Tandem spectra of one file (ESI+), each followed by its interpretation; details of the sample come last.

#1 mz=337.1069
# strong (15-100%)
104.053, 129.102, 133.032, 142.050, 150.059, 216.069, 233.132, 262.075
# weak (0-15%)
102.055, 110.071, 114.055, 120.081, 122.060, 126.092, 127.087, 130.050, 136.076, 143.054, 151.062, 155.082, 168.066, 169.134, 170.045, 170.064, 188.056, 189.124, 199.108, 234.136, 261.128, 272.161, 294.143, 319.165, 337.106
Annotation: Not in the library, but it fragments like gamma-Glutamylmethionine (CSCCC(NC(=O)CCC(N)C(=O)O)C(=O)O) offset by +58.0055 = +C2H2O2. That gives C12H20N2O7S ([M+H]+). The scaffold is a hypothesis. RT 0.6 min.
Peak assignments: m/z 337.106 precursor | m/z 262.075 C10H16NO5S+ loss of C2H5NO2 | m/z 216.069 C9H14NO3S+ | m/z 188.056 C7H10NO5+ | m/z 170.064 C8H12NOS+ | m/z 168.066 C8H10NO3+ | m/z 150.059 C5H12NO2S+ | m/z 142.050 C6H8NO3+ | m/z 133.032 C5H9O2S+ | m/z 130.050 C5H8NO3+ | m/z 122.060 C7H8NO+ | m/z 114.055 C5H8NO2+ | m/z 104.053 C4H10NS+ | m/z 102.055 C4H8NO2+

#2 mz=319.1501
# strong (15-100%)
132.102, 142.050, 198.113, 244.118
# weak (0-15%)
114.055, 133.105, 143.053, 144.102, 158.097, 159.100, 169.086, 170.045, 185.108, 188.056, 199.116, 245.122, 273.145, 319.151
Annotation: C13H23N2O7+; most likely C13H22N2O7 as [M+H]+. No structure assigned. Class: Carboxylic acids and derivatives. Confidence 1.00. RT 1.3 min.
Peak assignments: m/z 319.151 precursor | m/z 244.118 C11H18NO5+ loss of C2H5NO2 | m/z 198.113 C10H16NO3+ | m/z 188.056 C7H10NO5+ | m/z 170.045 C7H8NO4+ | m/z 158.097 C11H12N+ | m/z 142.050 C6H8NO3+ | m/z 132.102 C6H14NO2+ | m/z 114.055 C5H8NO2+

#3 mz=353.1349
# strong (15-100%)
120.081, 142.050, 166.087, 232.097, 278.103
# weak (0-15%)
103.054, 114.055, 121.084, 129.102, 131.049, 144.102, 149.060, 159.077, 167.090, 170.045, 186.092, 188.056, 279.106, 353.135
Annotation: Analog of Glutamylphenylalanine (NC(CCC(=O)NC(Cc1ccccc1)C(=O)O)C(=O)O); mass difference +58.0055, +C2H2O2. So [M+H]+ of C16H20N2O7. The link is tentative. RT 1.6 min.
Peak assignments: m/z 353.135 precursor | m/z 278.103 C14H16NO5+ loss of C2H5NO2 | m/z 232.097 C13H14NO3+ | m/z 188.056 C7H10NO5+ | m/z 186.092 C12H12NO+ | m/z 166.087 C9H12NO2+ | m/z 149.060 C9H9O2+ | m/z 142.050 C6H8NO3+ | m/z 131.049 C9H7O+ | m/z 120.081 C8H10N+ | m/z 114.055 C5H8NO2+ | m/z 103.054 C8H7+

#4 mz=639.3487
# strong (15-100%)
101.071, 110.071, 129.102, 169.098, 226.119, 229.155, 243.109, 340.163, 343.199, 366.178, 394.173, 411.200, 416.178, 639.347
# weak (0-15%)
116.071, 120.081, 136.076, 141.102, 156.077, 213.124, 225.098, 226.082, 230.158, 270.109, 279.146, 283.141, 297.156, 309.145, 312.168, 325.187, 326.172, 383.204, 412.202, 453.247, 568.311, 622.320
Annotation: C28H47N8O9+; most likely C28H46N8O9 as [M+H]+. No structure assigned. Confidence 0.97. RT 2.2 min.
Peak assignments: m/z 639.347 precursor | m/z 622.320 C28H44N7O9+ loss of NH3 | m/z 416.178 C16H26N5O8+ | m/z 411.200 C17H27N6O6+ | m/z 394.173 C17H24N5O6+ | m/z 366.178 C16H24N5O5+ | m/z 340.163 C14H22N5O5+ | m/z 312.168 C13H22N5O4+ | m/z 309.145 C15H21N2O5+ | m/z 243.109 C9H15N4O4+ | m/z 229.155 C11H21N2O3+ | m/z 226.119 C10H16N3O3+ | m/z 226.082 C9H12N3O4+ | m/z 225.098 C9H13N4O3+ | m/z 213.124 C10H17N2O3+ | m/z 169.098 C8H13N2O2+ | m/z 156.077 C6H10N3O2+ | m/z 141.102 C7H13N2O+ | m/z 136.076 C8H10NO+ | m/z 120.081 C8H10N+ | m/z 116.071 C5H10NO2+ | m/z 110.071 C5H8N3+ | m/z 101.071 C4H9N2O+

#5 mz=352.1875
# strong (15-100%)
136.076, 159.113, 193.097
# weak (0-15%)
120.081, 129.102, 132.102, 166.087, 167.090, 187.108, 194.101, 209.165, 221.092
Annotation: C17H26N3O5+; most likely C17H25N3O5 as [M+H]+. No structure assigned. Confidence 0.96. RT 2.3 min.
Structure candidates for C17H25N3O5 [M+H]+, most likely first: Gly-Tyr-Ile, CCC(C)C(NC(=O)C(Cc1ccc(O)cc1)NC(=O)CN)C(=O)O (11%) | Gly-Tyr-Leu, CC(C)CC(NC(=O)C(Cc1ccc(O)cc1)NC(=O)CN)C(=O)O (10%) | something else (79%)
Peak assignments: m/z 221.092 C11H13N2O3+ | m/z 193.097 C10H13N2O2+ | m/z 187.108 C8H15N2O3+ | m/z 166.087 C9H12NO2+ | m/z 159.113 C7H15N2O2+ | m/z 136.076 C8H10NO+ | m/z 132.102 C6H14NO2+ | m/z 120.081 C8H10N+

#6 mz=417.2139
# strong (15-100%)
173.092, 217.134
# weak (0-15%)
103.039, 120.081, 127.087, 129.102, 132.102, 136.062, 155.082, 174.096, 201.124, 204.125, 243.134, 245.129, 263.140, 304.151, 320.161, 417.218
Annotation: C21H29N4O5+; most likely C21H28N4O5 as [M+H]+. No structure assigned. Confidence 0.98. RT 2.4 min.
Structure candidates for C21H28N4O5 [M+H]+, most likely first: O=C(O)CNC(=O)C1CCCN1C(=O)C(Cc1ccccc1)NC(=O)C1CCCN1 (52%) | something else (48%)
Peak assignments: m/z 417.218 precursor | m/z 245.129 C14H17N2O2+ | m/z 217.134 C13H17N2O+ | m/z 173.092 C7H13N2O3+ | m/z 155.082 C7H11N2O2+ | m/z 127.087 C6H11N2O+ | m/z 103.039 C4H7O3+

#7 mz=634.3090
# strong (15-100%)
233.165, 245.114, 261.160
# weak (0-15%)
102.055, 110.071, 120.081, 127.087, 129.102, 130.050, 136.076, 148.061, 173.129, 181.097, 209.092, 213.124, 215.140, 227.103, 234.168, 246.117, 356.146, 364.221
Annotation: Ion formula C30H44N5O10+; adduct and structure open. Class: Polypeptides. Confidence 0.97. RT 2.5 min.
Peak assignments: m/z 261.160 C15H21N2O2+ | m/z 245.114 C10H17N2O5+ | m/z 233.165 C14H21N2O+ | m/z 209.092 C10H13N2O3+ | m/z 148.061 C5H10NO4+ | m/z 120.081 C8H10N+

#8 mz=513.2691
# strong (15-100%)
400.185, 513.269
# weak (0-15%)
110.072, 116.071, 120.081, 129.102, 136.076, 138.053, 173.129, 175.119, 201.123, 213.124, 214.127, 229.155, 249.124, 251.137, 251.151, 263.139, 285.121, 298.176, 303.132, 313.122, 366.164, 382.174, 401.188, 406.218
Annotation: C25H38N4NaO6+; most likely C25H38N4O6 as [M+Na]+. No structure assigned. Confidence 0.99. RT 2.7 min.
Peak assignments: m/z 513.269 precursor | m/z 400.185 C19H27N3NaO5+ | m/z 313.122 C22H17O2+ | m/z 303.132 C14H20N2NaO4+ | m/z 251.137 C11H20N2NaO3+ | m/z 249.124 C13H17N2O3+ | m/z 229.155 C11H21N2O3+

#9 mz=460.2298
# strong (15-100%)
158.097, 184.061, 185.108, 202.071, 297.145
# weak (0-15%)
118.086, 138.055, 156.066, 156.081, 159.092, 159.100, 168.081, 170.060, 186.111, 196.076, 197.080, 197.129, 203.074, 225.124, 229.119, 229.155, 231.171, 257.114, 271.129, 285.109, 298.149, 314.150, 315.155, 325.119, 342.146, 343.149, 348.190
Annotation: C20H34N3O9+; most likely C20H33N3O9 as [M+H]+. No structure assigned. Confidence 0.96. RT 3.2 min.
Peak assignments: m/z 342.146 C18H20N3O4+ | m/z 314.150 C17H20N3O3+ | m/z 297.145 C14H21N2O5+ | m/z 285.109 C12H17N2O6+ | m/z 257.114 C11H17N2O5+ | m/z 231.171 C11H23N2O3+ | m/z 229.119 C10H17N2O4+ | m/z 202.071 C8H12NO5+ | m/z 196.076 C13H10NO+ | m/z 185.108 C12H13N2+ | m/z 184.061 C8H10NO4+ | m/z 158.097 C11H12N+ | m/z 156.066 C7H10NO3+ | m/z 138.055 C7H8NO2+ | m/z 118.086 C5H12NO2+

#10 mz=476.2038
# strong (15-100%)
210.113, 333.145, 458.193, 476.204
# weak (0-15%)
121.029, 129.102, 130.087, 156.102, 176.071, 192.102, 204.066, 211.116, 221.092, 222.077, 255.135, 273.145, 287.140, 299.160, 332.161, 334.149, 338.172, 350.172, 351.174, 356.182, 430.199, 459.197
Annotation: C23H30N3O8+; most likely C23H29N3O8 as [M+H]+. No structure assigned. Confidence 0.91. RT 4.5 min.
Structure candidates for C23H29N3O8 [M+H]+, most likely first: CC1OC(c2ccccc2O)=NC1C(=O)NC(CCCCNC(=O)C=CCCC(=O)O)C(=O)O (in silico) (17%) | something else (83%)
Peak assignments: m/z 476.204 precursor | m/z 458.193 C23H28N3O7+ loss of H2O | m/z 430.199 C22H28N3O6+ loss of CH2O2 | m/z 356.182 C16H26N3O6+ | m/z 350.172 C17H24N3O5+ | m/z 333.145 C17H21N2O5+ | m/z 332.161 C17H22N3O4+ | m/z 299.160 C14H23N2O5+ | m/z 273.145 C12H21N2O5+ | m/z 222.077 C11H12NO4+ | m/z 221.092 C11H13N2O3+ | m/z 210.113 C11H16NO3+ | m/z 204.066 C11H10NO3+ | m/z 176.071 C10H10NO2+ | m/z 156.102 C8H14NO2+ | m/z 121.029 C7H5O2+

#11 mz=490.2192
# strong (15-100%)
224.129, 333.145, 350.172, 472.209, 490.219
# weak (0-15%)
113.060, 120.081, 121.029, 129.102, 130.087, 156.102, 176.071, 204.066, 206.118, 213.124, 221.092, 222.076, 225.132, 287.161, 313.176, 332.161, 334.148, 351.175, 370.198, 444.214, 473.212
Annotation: C24H32N3O8+; most likely C24H31N3O8 as [M+H]+. No structure assigned. Class: Carboxylic acids and derivatives. Confidence 0.90. RT 4.7 min.
Peak assignments: m/z 490.219 precursor | m/z 472.209 C24H30N3O7+ loss of H2O | m/z 444.214 C23H30N3O6+ loss of CH2O2 | m/z 350.172 C17H24N3O5+ | m/z 333.145 C17H21N2O5+ | m/z 332.161 C17H22N3O4+ | m/z 313.176 C15H25N2O5+ | m/z 287.161 C13H23N2O5+ | m/z 224.129 C12H18NO3+ | m/z 222.076 C11H12NO4+ | m/z 221.092 C11H13N2O3+ | m/z 204.066 C11H10NO3+ | m/z 176.071 C10H10NO2+ | m/z 156.102 C8H14NO2+ | m/z 113.060 C6H9O2+

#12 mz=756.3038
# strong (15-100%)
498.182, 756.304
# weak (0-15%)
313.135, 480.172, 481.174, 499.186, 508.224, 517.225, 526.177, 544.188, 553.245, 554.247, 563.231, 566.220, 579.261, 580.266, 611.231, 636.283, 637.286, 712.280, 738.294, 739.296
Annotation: Best formula C32H43F2N7O12 as [M+H]+; not identified further. RT 4.8 min.
Peak assignments: m/z 756.304 precursor | m/z 738.294 C32H42F2N7O11+ loss of H2O

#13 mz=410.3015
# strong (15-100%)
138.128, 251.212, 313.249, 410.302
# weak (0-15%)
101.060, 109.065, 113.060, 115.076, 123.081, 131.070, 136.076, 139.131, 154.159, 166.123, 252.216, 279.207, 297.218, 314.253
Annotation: C22H40N3O4+; most likely C22H39N3O4 as [M+H]+. No structure assigned. Class: Carboxylic acids and derivatives. Confidence 0.90. RT 5.0 min.
Peak assignments: m/z 410.302 precursor | m/z 313.249 C17H33N2O3+ loss of C5H7NO | m/z 297.218 C16H29N2O3+ | m/z 279.207 C16H27N2O2+ | m/z 251.212 C15H27N2O+ | m/z 154.159 C10H20N+ | m/z 138.128 C9H16N+

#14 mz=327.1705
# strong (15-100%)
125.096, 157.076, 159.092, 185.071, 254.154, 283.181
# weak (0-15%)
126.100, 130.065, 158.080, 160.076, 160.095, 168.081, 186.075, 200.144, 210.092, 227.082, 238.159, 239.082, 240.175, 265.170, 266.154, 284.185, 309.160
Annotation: C19H23N2O3+; most likely C19H22N2O3 as [M+H]+. No structure assigned. Confidence 0.87. RT 5.6 min.
Peak assignments: m/z 309.160 C19H21N2O2+ loss of H2O | m/z 283.181 C18H23N2O+ loss of CO2 | m/z 254.154 C17H20NO+ loss of C2H3NO2 | m/z 240.175 C17H22N+ loss of C2HNO3 | m/z 238.159 C17H20N+ loss of C2H3NO3 | m/z 185.071 C11H9N2O+ | m/z 159.092 C10H11N2+ | m/z 157.076 C10H9N2+ | m/z 130.065 C9H8N+ | m/z 125.096 C8H13O+

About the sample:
Organism or sample type: Mycolicibacterium sp. BK557
Mass spectrometer: Q Exactive
Preparation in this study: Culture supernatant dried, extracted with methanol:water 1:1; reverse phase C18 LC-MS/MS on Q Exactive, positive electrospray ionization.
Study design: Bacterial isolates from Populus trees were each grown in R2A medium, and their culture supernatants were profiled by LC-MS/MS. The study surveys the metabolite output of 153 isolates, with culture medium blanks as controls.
Medium: R2A
Strain: Mycolicibacterium sp. BK557
Material: culture supernatant
Method: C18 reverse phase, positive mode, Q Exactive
Extract: methanol-water (1:1)
Dataset: Populus trees 153 microbial isolates
MassIVE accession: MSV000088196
